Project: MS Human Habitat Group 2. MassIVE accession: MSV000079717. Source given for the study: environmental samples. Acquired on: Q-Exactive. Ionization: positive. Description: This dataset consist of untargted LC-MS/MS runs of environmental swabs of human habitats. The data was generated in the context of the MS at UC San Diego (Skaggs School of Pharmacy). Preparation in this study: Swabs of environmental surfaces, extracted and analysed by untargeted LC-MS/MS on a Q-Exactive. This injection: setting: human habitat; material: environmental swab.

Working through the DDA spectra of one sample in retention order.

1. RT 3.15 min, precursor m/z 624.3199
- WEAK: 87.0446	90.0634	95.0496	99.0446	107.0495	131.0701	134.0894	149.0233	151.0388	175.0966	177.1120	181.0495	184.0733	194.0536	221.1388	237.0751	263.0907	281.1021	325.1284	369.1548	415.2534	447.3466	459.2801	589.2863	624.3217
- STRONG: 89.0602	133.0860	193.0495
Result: Ion C28H50NO14+, likely [M+NH4]+ of C28H46O14; structure open. Confidence 0.97.
Chance of each structure for C28H46O14 [M+NH4]+: O=C(O)c1ccccc1C(=O)OCCOCCOCCOCCOCCOCCOCCOCCOCCOCCO (in silico) 0.11; something else 0.89
Assigned peaks: 87.0446: C4H7O2+; 89.0602: C4H9O2+; 149.0233: C8H5O3+; 177.1120: C8H17O4+; 181.0495: C9H9O4+; 184.0733: C9H12O4+•; 193.0495: C10H9O4+; 281.1021: C14H17O6+; 459.2801: C20H43O11+; 624.3217: precursor

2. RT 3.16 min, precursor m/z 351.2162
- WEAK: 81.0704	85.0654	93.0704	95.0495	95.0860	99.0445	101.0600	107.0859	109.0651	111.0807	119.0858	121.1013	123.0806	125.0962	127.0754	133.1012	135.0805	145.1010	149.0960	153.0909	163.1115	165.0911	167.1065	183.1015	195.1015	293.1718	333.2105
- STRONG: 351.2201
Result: No annotation.

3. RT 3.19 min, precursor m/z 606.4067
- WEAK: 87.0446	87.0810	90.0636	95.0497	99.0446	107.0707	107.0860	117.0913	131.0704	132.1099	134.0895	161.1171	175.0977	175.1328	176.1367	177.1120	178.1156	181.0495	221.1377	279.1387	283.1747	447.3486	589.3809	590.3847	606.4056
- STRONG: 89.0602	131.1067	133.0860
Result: Level 3: related to the [M+NH4]+ ion of dodecaethylene glycol, OCCOCCOCCOCCOCCOCCOCCOCCOCCOCCOCCOCCO, with +C3H6 (+42.0470 Da). So [M+NH4]+ of C27H56O13. Treat the relationship as a lead only.
Assigned peaks: 87.0446: C4H7O2+; 89.0602: C4H9O2+; 117.0913: C6H13O2+; 131.0704: C6H11O3+; 131.1067: C7H15O2+; 175.1328: C9H19O3+; 177.1120: C8H17O4+; 221.1377: C10H21O5+; 589.3809: C27H57O13+ (NH3 lost); 606.4056: precursor

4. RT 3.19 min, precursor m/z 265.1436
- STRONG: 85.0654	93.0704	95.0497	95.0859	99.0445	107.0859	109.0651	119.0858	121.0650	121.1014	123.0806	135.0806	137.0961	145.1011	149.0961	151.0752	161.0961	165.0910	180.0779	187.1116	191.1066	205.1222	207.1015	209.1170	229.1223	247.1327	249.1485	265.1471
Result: No confident match or formula.

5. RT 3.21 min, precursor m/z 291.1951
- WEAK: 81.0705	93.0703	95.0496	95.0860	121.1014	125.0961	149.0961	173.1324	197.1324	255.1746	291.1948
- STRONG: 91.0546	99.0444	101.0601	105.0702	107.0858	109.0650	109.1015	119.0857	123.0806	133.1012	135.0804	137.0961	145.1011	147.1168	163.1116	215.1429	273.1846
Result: Ion C18H27O3+, likely [M+H]+ of C18H26O3; structure open. Confidence 0.80.
Assigned peaks: 81.0705: C6H9+; 91.0546: C7H7+; 93.0703: C7H9+; 95.0496: C6H7O+; 95.0860: C7H11+; 99.0444: C5H7O2+; 101.0601: C5H9O2+; 105.0702: C8H9+; 107.0858: C8H11+; 109.0650: C7H9O+; 109.1015: C8H13+; 119.0857: C9H11+; 121.1014: C9H13+; 123.0806: C8H11O+; 125.0961: C8H13O+; 135.0804: C9H11O+; 137.0961: C9H13O+; 145.1011: C11H13+; 147.1168: C11H15+; 149.0961: C10H13O+; 163.1116: C11H15O+; 173.1324: C13H17+; 197.1324: C15H17+ (C3H10O3 lost); 215.1429: C15H19O+ (C3H8O2 lost); 255.1746: C18H23O+ (2 H2O lost); 273.1846: C18H25O2+ (H2O lost); 291.1948: precursor

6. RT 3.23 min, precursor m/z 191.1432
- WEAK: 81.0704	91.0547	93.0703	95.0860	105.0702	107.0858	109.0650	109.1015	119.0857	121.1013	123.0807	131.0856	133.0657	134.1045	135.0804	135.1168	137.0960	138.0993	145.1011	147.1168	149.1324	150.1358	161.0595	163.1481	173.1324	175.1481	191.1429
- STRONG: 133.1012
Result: The ion is C13H19O+. Confidence 1.00.
Assigned peaks: 105.0702: C8H9+ (C5H10O lost); 107.0858: C8H11+ (C5H8O lost); 109.1015: C8H13+ (C5H6O lost); 119.0857: C9H11+ (C4H8O lost); 121.1013: C9H13+ (C4H6O lost); 135.0804: C9H11O+ (C4H8 lost); 135.1168: C10H15+ (C3H4O lost); 137.0960: C9H13O+ (C4H6 lost); 149.1324: C11H17+ (C2H2O lost); 173.1324: C13H17+ (H2O lost); 191.1429: precursor

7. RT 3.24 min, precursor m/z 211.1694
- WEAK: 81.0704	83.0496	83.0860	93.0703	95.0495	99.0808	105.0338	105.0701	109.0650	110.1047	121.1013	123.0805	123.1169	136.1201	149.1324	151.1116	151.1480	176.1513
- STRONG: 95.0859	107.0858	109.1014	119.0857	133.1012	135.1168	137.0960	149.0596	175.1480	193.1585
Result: The ion is C13H23O2+. Confidence 1.00.
Assigned peaks: 81.0704: C6H9+; 83.0496: C5H7O+; 83.0860: C6H11+; 93.0703: C7H9+; 95.0495: C6H7O+; 95.0859: C7H11+; 99.0808: C6H11O+; 105.0701: C8H9+; 107.0858: C8H11+; 109.0650: C7H9O+; 109.1014: C8H13+; 121.1013: C9H13+ (C4H10O2 lost); 123.0805: C8H11O+ (C5H12O lost); 123.1169: C9H15+ (C4H8O2 lost); 135.1168: C10H15+ (C3H8O2 lost); 137.0960: C9H13O+ (C4H10O lost); 149.1324: C11H17+ (C2H6O2 lost); 151.1116: C10H15O+ (C3H8O lost); 151.1480: C11H19+ (C2H4O2 lost); 175.1480: C13H19+ (2 H2O lost); 193.1585: C13H21O+ (H2O lost)

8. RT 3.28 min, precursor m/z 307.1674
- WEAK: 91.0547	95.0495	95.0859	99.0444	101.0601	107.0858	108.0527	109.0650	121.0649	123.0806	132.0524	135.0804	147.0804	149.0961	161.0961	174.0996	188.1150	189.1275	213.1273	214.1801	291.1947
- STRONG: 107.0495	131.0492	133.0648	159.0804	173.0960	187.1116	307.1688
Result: The ion is C21H23O2+. Confidence 0.98.
Assigned peaks: 91.0547: C7H7+; 95.0495: C6H7O+; 95.0859: C7H11+; 99.0444: C5H7O2+; 101.0601: C5H9O2+; 107.0495: C7H7O+; 107.0858: C8H11+; 109.0650: C7H9O+; 121.0649: C8H9O+; 123.0806: C8H11O+; 131.0492: C9H7O+; 133.0648: C9H9O+; 135.0804: C9H11O+; 147.0804: C10H11O+; 149.0961: C10H13O+; 159.0804: C11H11O+; 161.0961: C11H13O+; 173.0960: C12H13O+; 187.1116: C13H15O+; 189.1275: C13H17O+; 213.1273: C15H17O+ (C6H6O lost); 307.1688: precursor

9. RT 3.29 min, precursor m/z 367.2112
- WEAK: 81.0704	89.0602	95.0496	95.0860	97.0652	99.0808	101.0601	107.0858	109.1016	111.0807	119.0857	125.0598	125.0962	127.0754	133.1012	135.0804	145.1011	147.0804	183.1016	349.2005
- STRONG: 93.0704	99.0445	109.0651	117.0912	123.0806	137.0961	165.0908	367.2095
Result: Unassigned.

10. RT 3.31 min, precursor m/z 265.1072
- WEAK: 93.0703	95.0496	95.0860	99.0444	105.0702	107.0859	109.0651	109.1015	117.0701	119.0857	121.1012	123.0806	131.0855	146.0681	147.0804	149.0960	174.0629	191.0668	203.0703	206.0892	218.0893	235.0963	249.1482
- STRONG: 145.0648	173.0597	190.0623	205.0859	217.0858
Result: The ion is C14H17O5+. Confidence 1.00.
Assigned peaks: 93.0703: C7H9+; 95.0496: C6H7O+; 95.0860: C7H11+; 99.0444: C5H7O2+; 105.0702: C8H9+; 107.0859: C8H11+; 109.0651: C7H9O+; 109.1015: C8H13+; 117.0701: C9H9+; 119.0857: C9H11+; 121.1012: C9H13+; 123.0806: C8H11O+; 131.0855: C10H11+; 145.0648: C10H9O+; 147.0804: C10H11O+; 149.0960: C10H13O+; 173.0597: C11H9O2+ (C3H8O3 lost); 190.0623: C11H10O3+•; 203.0703: C12H11O3+ (C2H6O2 lost); 205.0859: C12H13O3+ (C2H4O2 lost); 217.0858: C13H13O3+ (CH4O2 lost); 235.0963: C13H15O4+ (CH2O lost)

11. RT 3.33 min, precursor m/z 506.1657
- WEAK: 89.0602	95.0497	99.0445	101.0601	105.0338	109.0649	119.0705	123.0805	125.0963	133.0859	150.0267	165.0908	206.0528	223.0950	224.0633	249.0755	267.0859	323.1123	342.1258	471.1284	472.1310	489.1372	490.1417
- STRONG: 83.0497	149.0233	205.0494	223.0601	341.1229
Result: Ion C24H28NO11+, likely [M+NH4]+ of C24H24O11; structure open. Confidence 0.79.
Assigned peaks: 83.0497: C5H7O+; 89.0602: C4H9O2+; 99.0445: C5H7O2+; 101.0601: C5H9O2+; 105.0338: C7H5O+; 119.0705: C5H11O3+; 149.0233: C8H5O3+; 165.0908: C10H13O2+; 205.0494: C11H9O4+; 223.0601: C11H11O5+; 249.0755: C13H13O5+; 267.0859: C13H15O6+; 323.1123: C16H19O7+; 341.1229: C16H21O8+; 471.1284: C24H23O10+ (H2O + NH3 lost); 489.1372: C24H25O11+ (NH3 lost)

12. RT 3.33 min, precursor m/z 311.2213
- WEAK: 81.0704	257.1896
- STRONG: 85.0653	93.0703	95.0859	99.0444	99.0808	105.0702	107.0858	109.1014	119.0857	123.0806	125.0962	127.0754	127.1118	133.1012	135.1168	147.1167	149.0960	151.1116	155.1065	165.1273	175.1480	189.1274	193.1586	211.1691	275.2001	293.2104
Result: The ion is C18H31O4+. Confidence 1.00.
Assigned peaks: 81.0704: C6H9+; 85.0653: C5H9O+; 93.0703: C7H9+; 95.0859: C7H11+; 99.0444: C5H7O2+; 99.0808: C6H11O+; 105.0702: C8H9+; 107.0858: C8H11+; 109.1014: C8H13+; 119.0857: C9H11+; 123.0806: C8H11O+; 125.0962: C8H13O+; 127.0754: C7H11O2+; 127.1118: C8H15O+; 135.1168: C10H15+; 147.1167: C11H15+; 149.0960: C10H13O+; 151.1116: C10H15O+; 155.1065: C9H15O2+; 165.1273: C11H17O+; 175.1480: C13H19+; 193.1586: C13H21O+; 211.1691: C13H23O2+; 257.1896: C18H25O+ (3 H2O lost); 275.2001: C18H27O2+ (2 H2O lost); 293.2104: C18H29O3+ (H2O lost)
